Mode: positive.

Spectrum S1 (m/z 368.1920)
105.0184 999 C3H5O4+
85.0286 932 C4H5O2+
127.0391 870 C6H7O3+
87.0078 366 C3H3O3+
97.0286 338 C5H5O2+
145.0497 323 C6H9O4+
109.0285 270 C6H5O2+
231.0503 213
69.0339 168 C4H5O+
99.0442 155 C5H7O2+
159.0287 144 C6H7O5+
81.0336 126 C5H5O+
55.0185 40 C3H3O+
71.0495 39
213.0400 33
137.0459 32
73.0286 29
61.0289 29
108.0450 28
249.0612 25
176.9857 24
126.0547 24
80.0420 23
81.0297 23
57.0340 22
51.0670 17
Interpretation: Ion C15H30NO9+, likely [M+NH4]+ of C15H26O9; structure open. Class: Fatty Acyls. Eluted at 6.3 min.
Chance of each structure for C15H26O9 [M+NH4]+: CCCCCCOC1OC(COC(=O)CC(=O)O)C(O)C(O)C1O (in silico): 0.18; other: 0.82

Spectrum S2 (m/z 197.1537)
161.1327 999 C12H17+
95.0857 840 C7H11+
81.0702 536 C6H9+
179.1433 526 C12H19O+
119.0857 375 C9H11+
197.1539 364 precursor
97.0650 345 C6H9O+
133.1014 330 C10H13+
135.1170 244 C10H15+
83.0858 220 C6H11+
137.1327 218 C10H17+
85.0650 218 C5H9O+
105.0701 208 C8H9+
69.0703 173 C5H9+
71.0496 166 C4H7O+
67.0547 146 C5H7+
121.1015 137 C9H13+
55.0548 127 C4H7+
93.0700 124 C7H9+
91.0543 115 C7H7+
97.1013 114 C7H13+
107.0856 92 C8H11+
123.0806 90 C8H11O+
79.0545 80 C6H7+
99.0806 78 C6H11O+
109.1014 60 C8H13+
113.9638 55
83.0495 51 C5H7O+
137.0960 51 C9H13O+
109.0655 43 C7H9O+
111.0806 40 C7H11O+
57.0340 36 C3H5O+
127.0755 27 C7H11O2+
141.0911 25 C8H13O2+
57.0704 24 C4H9+
113.0964 22 C7H13O+
Interpretation: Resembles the [M+H-H2O]+ spectrum of 12-Hydroxy lauric acid (O=C(O)CCCCCCCCCCCO, m/z 199.1693); the precursor differs by -H2. That gives C12H21O2+. The formula is firmer than the structure. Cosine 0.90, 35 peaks. Eluted at 6.0 min.

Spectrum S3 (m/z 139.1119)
139.1119 999 precursor
93.0701 587 C7H9+
69.0703 419 C5H9+
121.1013 419 C9H13+
95.0857 373 C7H11+
81.0702 342 C6H9+
97.0650 255 C6H9O+
95.0493 221 C6H7O+
79.0545 200 C6H7+
55.0548 176 C4H7+
67.0547 174 C5H7+
111.0806 121 C7H11O+
56.9654 120
83.0494 103 C5H7O+
121.0650 80
83.0858 74 C6H11+
97.1013 67 C7H13+
57.0341 51 C3H5O+
91.0543 50 C7H7+
111.1170 46 C8H15+
55.0184 45 C3H3O+
103.0544 38
69.0340 27 C4H5O+
71.0496 23 C4H7O+
71.0131 19
113.9637 13
105.0699 9 C8H9+
57.0705 7 C4H9+
97.9916 7
77.0390 7 C6H5+
Interpretation: Level 3: related to the [M+H]+ ion of Perillaldehyde, C=C(C)C1CC=C(C=O)CC1, with -C (-12.0000 Da). Ion C9H15O+, neutral C9H14O. Treat the relationship as a lead only. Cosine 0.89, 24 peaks. Eluted at 6.0 min.

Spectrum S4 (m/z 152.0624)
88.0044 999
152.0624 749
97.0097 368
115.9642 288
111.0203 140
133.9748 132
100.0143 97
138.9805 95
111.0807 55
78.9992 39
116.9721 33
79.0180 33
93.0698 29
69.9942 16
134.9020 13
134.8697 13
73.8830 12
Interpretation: Not annotated. Eluted at 6.0 min.

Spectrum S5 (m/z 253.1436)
217.1228 999 C14H17O2+
235.1332 734 C14H19O3+
121.0650 623 C8H9O+
253.1427 572 precursor
147.1167 366 C11H15+
93.0700 350 C7H9+
81.0702 309 C6H9+
189.1277 294 C13H17O+
199.1122 277 C14H15O+
175.1118 244 C12H15O+
139.0753 236 C8H11O2+
171.1163 231 C13H15+
109.0649 228 C7H9O+
193.1227 224 C12H17O2+
107.0856 221 C8H11+
157.1014 220 C12H13+
135.0805 196 C9H11O+
95.0858 176 C7H11+
105.0700 146 C8H9+
161.1328 144 C12H17+
119.0857 132 C9H11+
165.1278 130 C11H17O+
133.1013 118 C10H13+
99.0441 114 C5H7O2+
127.0754 99 C7H11O2+
207.1381 96 C13H19O2+
163.1485 90 C12H19+
235.1696 89
97.0649 88 C6H9O+
145.1013 83 C11H13+
79.0545 81 C6H7+
123.0813 75 C8H11O+
95.0494 74 C6H7O+
135.0441 70 C8H7O2+
189.1637 63
137.0598 61 C8H9O2+
Interpretation: Ion formula C14H21O4+; adduct and structure open. Eluted at 6.3 min.

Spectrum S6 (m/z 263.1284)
217.1227 999 C14H17O2+
189.0913 887 C12H13O2+
161.0964 757 C11H13O+
263.1279 664 precursor
245.1174 518 C15H17O3+
171.0807 430 C12H11O+
199.1119 415 C14H15O+
159.0807 365 C11H11O+
171.1168 333 C13H15+
143.0856 313 C11H11+
189.1273 302 C13H17O+
133.1012 288 C10H13+
147.0807 262 C10H11O+
105.0702 203 C8H9+
157.1015 200 C12H13+
175.0757 197 C11H11O2+
95.0858 184 C7H11+
107.0858 181 C8H11+
81.0705 160 C6H9+
119.0856 156 C9H11+
227.1073 154 C15H15O2+
131.0857 144 C10H11+
161.0606 123 C10H9O2+
187.1125 117 C13H15O+
245.2267 103
203.0714 102 C12H11O3+
133.0652 100 C9H9O+
161.1331 100 C12H17+
173.0972 95 C12H13O+
145.1018 80 C11H13+
93.0703 79 C7H9+
67.0550 77 C5H7+
179.1078 76 C11H15O2+
147.1176 75 C11H15+
109.1016 71 C8H13+
187.0764 69 C12H11O2+
Interpretation: Ion C15H19O4+, likely [M+H]+ of C15H18O4; structure open. Class: Prenol lipids. Eluted at 6.3 min.

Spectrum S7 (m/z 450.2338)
235.1333 999 C14H19O3+
253.1437 705 C14H21O4+
217.1227 695 C14H17O2+
121.0649 316 C8H9O+
199.1120 225 C14H15O+
147.1169 190 C11H15+
193.1224 169
189.1276 168 C13H17O+
139.0759 166
95.0858 164 C7H11+
207.1388 150 C13H19O2+
93.0701 140 C7H9+
165.1279 130
175.1120 121 C12H15O+
109.0650 104 C7H9O+
99.0443 100
81.0703 97 C6H9+
157.1014 97 C12H13+
171.1175 94 C13H15+
209.1543 89
135.0808 78 C9H11O+
107.0857 75 C8H11+
211.1327 72
157.0867 70
229.1439 68
127.0756 63
161.1329 58 C12H17+
97.0649 57 C6H9O+
253.1807 51
119.0856 49 C9H11+
191.1436 44 C13H19O+
149.1330 37
105.0701 28 C8H9+
271.1538 28
109.1014 27 C8H13+
323.0869 27
Interpretation: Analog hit: Atractyloside A | CC(C)(OC1OC(CO)C(O)C(O)C1O)C1CCC(O)(CO)C2CC(=O)C(C)(O)C2C1 | [M+NH4]+ | delta -16.0313 | -CH4. That gives C20H32O10 ([M+NH4]+). The formula is firmer than the structure. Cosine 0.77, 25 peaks. Eluted at 6.3 min.

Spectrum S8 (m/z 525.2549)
223.1696 999 C14H23O2+
241.1800 520 C14H25O3+
205.1590 321 C14H21O+
139.1119 189 C9H15O+
71.0859 183 C5H11+
99.0806 182 C6H11O+
187.1483 131 C14H19+
177.1641 85 C13H21+
163.1486 80 C12H19+
107.0855 76 C8H11+
113.0964 71 C7H13O+
121.1012 69 C9H13+
95.0858 60 C7H11+
135.0805 57 C9H11O+
93.0702 52 C7H9+
149.0962 52 C10H13O+
277.2013 48 C14H29O5+
139.0756 43 C8H11O2+
153.0912 38
85.1013 36
79.0546 36
131.0857 31
81.0702 28
127.0390 27
105.0184 25
145.1009 24
109.0285 24
85.0289 23
259.1909 21
67.0546 20
123.1167 19
161.1328 19
97.0650 18
109.1017 15
99.0440 15
117.0703 14
Interpretation: Ion formula C23H41O13+; adduct and structure open. Eluted at 6.2 min.

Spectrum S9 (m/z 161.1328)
161.1327 999 precursor
119.0857 468 C9H11+
133.1013 383 C10H13+
105.0700 276 C8H9+
91.0545 125 C7H7+
81.0702 80 C6H9+
93.0700 73 C7H9+
79.0545 52 C6H7+
67.0546 44 C5H7+
95.0856 36 C7H11+
119.9572 35
107.0857 28 C8H11+
69.0703 26 C5H9+
138.0346 22
55.0548 20 C4H7+
115.0753 15
137.9870 13
133.0654 11
66.9822 10
Interpretation: Ion formula C12H17+; adduct and structure open. May be an in-source fragment. Eluted at 6.0 min.

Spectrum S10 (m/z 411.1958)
187.1483 999 C14H19+
161.1328 684 C12H17+
145.0611 664 C5H9N2O3+
215.1434 606 C15H19O+
411.1955 533 precursor
159.1171 513 C12H15+
185.1325 426 C14H17+
265.1263 390 C15H21O2S+
105.0700 360 C8H9+
247.1146 334 C15H19OS+
81.0701 320 C6H9+
219.1205 295 C14H19S+
157.1015 291 C12H13+
145.1015 290 C11H13+
131.0859 258 C10H11+
119.0856 247 C9H11+
233.1545 241 C15H21O2+
133.1015 208 C10H13+
162.0219 188 C5H8NO3S+
179.0483 187 C5H11N2O3S+
197.1334 173 C15H17+
107.0861 160 C8H11+
95.0859 156 C7H11+
189.1646 145 C14H21+
93.0704 134 C7H9+
76.0222 107 C2H6NS+
213.1285 105 C15H17O+
121.1015 90 C9H13+
143.0863 85 C11H11+
155.0866 85 C12H11+
229.1040 78 C15H17S+
393.1863 70 C20H29N2O4S+
308.1693 69 C17H26NO2S+
177.0915 69 C11H13O2+
290.1574 67 C17H24NOS+
189.0335 67
Interpretation: Ion C20H31N2O5S+, likely [M+H]+ of C20H30N2O5S; structure open. Eluted at 6.4 min.
Chance of each structure for C20H30N2O5S [M+H]+: CC1=CC2OC(=O)C(CSCC(N)C(=O)NCC(=O)O)C2CCC(C)=CCC1 (in silico): 0.11; other: 0.89

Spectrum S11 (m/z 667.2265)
205.0861 999 C12H13O3+
167.0706 505 C9H11O3+
173.0601 497 C11H9O2+
217.0862 388 C13H13O3+
330.1102 216 C18H18O6+•
235.0964 158 C13H15O4+
265.1070 128 C14H17O5+
190.0623 128 C11H10O3+•
145.0651 123 C10H9O+
383.1477 107
247.0976 101 C14H15O4+
81.0337 77 C5H5O+
97.0286 67 C5H5O2+
219.1023 58 C13H15O3+
187.0759 55 C12H11O2+
107.0495 54 C7H7O+
331.1180 53 C18H19O6+
401.1605 51 C22H25O7+
315.0856 50 C17H15O6+
203.0703 47 C12H11O3+
127.0388 47 C6H7O3+
70.0656 46
351.1249 45
85.0285 44 C4H5O2+
193.0877 41
161.0600 36
249.1130 35
159.0806 26
109.0286 26
191.0703 25
291.1024 24
69.0340 24
339.1249 23
145.0493 23
501.3187 20
117.0696 19
Interpretation: Ion C31H39O16+, likely [M+H]+ of C31H38O16; structure open. Class: Lignan glycosides. Eluted at 6.2 min.
Chance of each structure for C31H38O16 [M+H]+: COc1cc(C2OCC3C(c4cc(OC)c(OC5OC(COC(=O)CC(=O)O)C(O)C(O)C5O)c(OC)c4)OCC23)cc(OC)c1O (in silico): 0.20; other: 0.80

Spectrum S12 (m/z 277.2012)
223.1696 999 C14H23O2+
205.1590 480 C14H21O+
99.0806 428 C6H11O+
139.1119 424 C9H15O+
71.0859 417 C5H11+
187.1484 190 C14H19+
107.0857 168 C8H11+
163.1483 165 C12H19+
121.1013 159 C9H13+
93.0700 147 C7H9+
85.1014 145 C6H13+
113.0963 141 C7H13O+
135.0806 137 C9H11O+
241.1801 132 C14H25O3+
177.1640 127 C13H21+
95.0857 122 C7H11+
139.0756 105 C8H11O2+
149.0963 104 C10H13O+
81.0702 89 C6H9+
79.0545 82 C6H7+
109.1013 65 C8H13+
131.0858 61 C10H11+
153.0912 57
97.0650 52 C6H9O+
67.0547 51 C5H7+
121.0649 50 C8H9O+
145.1013 44 C11H13+
105.0700 36
135.1168 36
109.0650 35
161.1328 33
195.1747 31
119.0856 30
95.0493 29
167.1069 29
117.0699 28
Interpretation: Ion C14H29O5+, likely [M+H]+ of C14H28O5; structure open. Eluted at 6.2 min.

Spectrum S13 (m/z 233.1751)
161.1328 999 C12H17+
179.1434 587 C12H19O+
95.0857 563 C7H11+
81.0702 382 C6H9+
197.1539 337 C12H21O2+
119.0857 242 C9H11+
133.1013 240 C10H13+
97.0650 160 C6H9O+
105.0700 160 C8H9+
137.1326 154 C10H17+
135.1170 150 C10H15+
83.0858 148 C6H11+
85.0650 140 C5H9O+
69.0703 111 C5H9+
67.0547 99 C5H7+
121.1014 96 C9H13+
93.0700 89 C7H9+
99.0805 84 C6H11O+
97.1013 79 C7H13+
71.0495 75 C4H7O+
55.0549 67 C4H7+
91.0543 67 C7H7+
107.0857 64 C8H11+
79.0544 58 C6H7+
123.0808 52 C8H11O+
109.1012 47 C8H13+
57.0341 44 C3H5O+
113.0961 34
83.0493 32
137.0963 31
215.1649 29
111.0805 28
109.0649 27
115.0755 23
101.0599 20
127.0760 20
Interpretation: Ion C12H25O4+, likely [M+H]+ of C12H24O4; structure open. Eluted at 6.0 min.
Chance of each structure for C12H24O4 [M+H]+: 11,12-dihydroxydodecanoic acid, O=C(O)CCCCCCCCCC(O)CO: 0.04; O=C(O)CCCCC(O)CCCCCCO (in silico): 0.03; O=C(O)CCCCCC(O)CCCCCO (in silico): 0.03; other: 0.90

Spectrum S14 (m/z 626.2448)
331.1551 999 C19H23O5+
151.0758 594 C9H11O2+
137.0600 403 C8H9O2+
287.1288 401 C17H19O4+
313.1432 298 C19H21O4+
189.0911 284 C12H13O2+
85.0286 269 C4H5O2+
343.1556 238 C20H23O5+
127.0392 222 C6H7O3+
255.1015 166 C16H15O3+
163.0756 156 C10H11O2+
285.1134 148 C17H17O4+
167.0854 139 C13H11+
145.0499 131 C6H9O4+
109.0287 125 C6H5O2+
97.0288 125 C5H5O2+
299.1285 123 C18H19O4+
311.1288 122 C19H19O4+
227.1066 97 C15H15O2+
207.1021 96 C12H15O3+
105.0181 95 C3H5O4+
159.0295 90 C6H7O5+
87.0079 83 C3H3O3+
175.0765 83 C11H11O2+
86.0966 78
355.1532 75 C21H23O5+
331.1180 73 C18H19O6+
281.1157 72
168.0893 70
69.0340 70 C4H5O+
81.0339 67 C5H5O+
161.0598 63 C10H9O2+
149.0604 63 C9H9O2+
187.9610 60
358.3940 58
411.4320 56
Interpretation: Ion C29H40NO14+, likely [M+NH4]+ of C29H36O14; structure open. Eluted at 5.9 min.
Chance of each structure for C29H36O14 [M+NH4]+: COc1cc(C2Oc3c(OC)cc(CCCO)cc3C2COC2OC(COC(=O)CC(=O)O)C(O)C(O)C2O)ccc1O (in silico): 0.18; other: 0.82

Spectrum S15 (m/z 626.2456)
331.1543 999 C19H23O5+
177.0912 900 C11H13O2+
137.0601 568 C8H9O2+
151.0751 541 C9H11O2+
163.0758 493 C10H11O2+
287.1292 403 C17H19O4+
127.0392 249 C6H7O3+
313.1434 228 C19H21O4+
189.0918 193 C12H13O2+
85.0285 176 C4H5O2+
145.0496 168 C6H9O4+
175.0759 168 C11H11O2+
97.0287 150 C5H5O2+
311.1290 141 C19H19O4+
221.1182 140 C13H17O3+
299.1291 124 C18H19O4+
343.1540 123 C20H23O5+
105.0184 119 C3H5O4+
159.0292 118 C6H7O5+
255.1022 114 C16H15O3+
69.0342 103 C4H5O+
355.1579 102
285.1122 101 C17H17O4+
149.0604 100 C9H9O2+
518.7229 98
227.1053 78
94.0860 76
52.9383 55
Interpretation: Ion C29H40NO14+, likely [M+NH4]+ of C29H36O14; structure open. Eluted at 6.3 min.
Chance of each structure for C29H36O14 [M+NH4]+: COc1cc(C2Oc3c(OC)cc(CCCO)cc3C2COC2OC(COC(=O)CC(=O)O)C(O)C(O)C2O)ccc1O (in silico): 0.21; other: 0.79

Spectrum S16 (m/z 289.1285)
121.1013 999 C9H13+
93.0701 489 C7H9+
167.1069 451 C10H15O2+
149.0963 419 C10H13O+
79.0545 291 C6H7+
139.1118 272 C9H15O+
157.1228 252 C9H17O2+
71.0495 228 C4H7O+
131.0856 210 C10H11+
107.0857 189 C8H11+
81.0703 144 C6H9+
185.1176 135 C10H17O3+
85.0649 131 C5H9O+
67.0547 121 C5H7+
95.0856 96 C7H11+
87.0443 94 C4H7O2+
97.0650 94 C6H9O+
83.0494 77 C5H7O+
119.0860 76 C9H11+
125.0598 66 C7H9O2+
91.0542 48 C7H7+
107.0491 47 C7H7O+
115.0391 46 C5H7O3+
105.0702 46 C8H9+
123.0807 44 C8H11O+
69.0703 44 C5H9+
101.0601 40
111.0807 34
226.0866 32
111.0445 29
113.0597 27
123.1173 27
127.0389 23
247.1174 22
63.0275 21
55.0184 21
Interpretation: Ion C13H21O7+, likely [M+H]+ of C13H20O7; structure open. Eluted at 6.0 min.

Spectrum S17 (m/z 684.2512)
205.0863 999 C12H13O3+
173.0599 483 C11H9O2+
167.0706 335 C9H11O3+
217.0862 333 C13H13O3+
265.1070 260 C14H17O5+
235.0969 192 C13H15O4+
127.0391 170 C6H7O3+
85.0288 155 C4H5O2+
190.0627 125 C11H10O3+•
330.1109 111 C18H18O6+•
81.0339 111 C5H5O+
145.0647 100 C10H9O+
401.1578 100
383.1500 96 C22H23O6+
97.0286 90 C5H5O2+
109.0287 69 C6H5O2+
105.0183 67 C3H5O4+
159.0295 63 C6H7O5+
247.0976 60 C14H15O4+
87.0077 52 C3H3O3+
219.1015 51 C13H15O3+
145.0497 41 C6H9O4+
99.0442 38
203.0701 38
107.0496 32
231.0501 28
53.0391 27
207.0654 26
331.1174 26
55.0184 26
159.0808 25
264.0032 24
129.0193 24
369.1304 23
117.0177 23
69.0338 22
Interpretation: Ion C31H42NO16+, likely [M+NH4]+ of C31H38O16; structure open. Eluted at 6.2 min.
Chance of each structure for C31H38O16 [M+NH4]+: COc1cc(C2OCC3C(c4cc(OC)c(OC5OC(COC(=O)CC(=O)O)C(O)C(O)C5O)c(OC)c4)OCC23)cc(OC)c1O (in silico): 0.22; other: 0.78

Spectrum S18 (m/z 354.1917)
205.0862 999 C12H13O3+
86.0966 687 C5H12N+
290.1754 598 C17H24NO3+
308.1861 365 C17H26NO4+
163.0755 253 C10H11O2+
135.0805 209 C9H11O+
181.0863 181 C10H13O3+
128.1072 157 C7H14NO+
117.0700 154 C9H9+
177.0913 131 C11H13O2+
132.1022 100 C6H14NO2+
159.0807 98 C11H11O+
187.0756 98 C12H11O2+
336.1813 93 C18H26NO5+
119.0856 58 C9H11+
91.0548 45 C7H7+
123.0446 42 C7H7O2+
69.0705 41 C5H9+
246.1871 36
272.1659 33
145.0656 33
244.1707 28
156.1031 27
133.1016 26
262.1811 26
161.0965 24
131.0863 24
149.0969 20
109.0290 16
135.1175 15
135.9910 14
245.1262 13
169.0651 12
222.1138 12
93.0702 11
195.1020 11
Interpretation: Ion C18H28NO6+, likely [M+H]+ of C18H27NO6; structure open. Class: Carboxylic acids and derivatives. Eluted at 6.4 min.
Chance of each structure for C18H27NO6 [M+H]+: CCC(C)C(NC(=O)CC1CCC(=O)C1CC=CCC(=O)O)C(=O)O: 0.47; other: 0.53

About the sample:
MS platform: Q Exactive
Extract: methanol-water 1:1
Material: Lettuce
Method: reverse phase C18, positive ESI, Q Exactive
Data set: Burger ingredients common human diet
MassIVE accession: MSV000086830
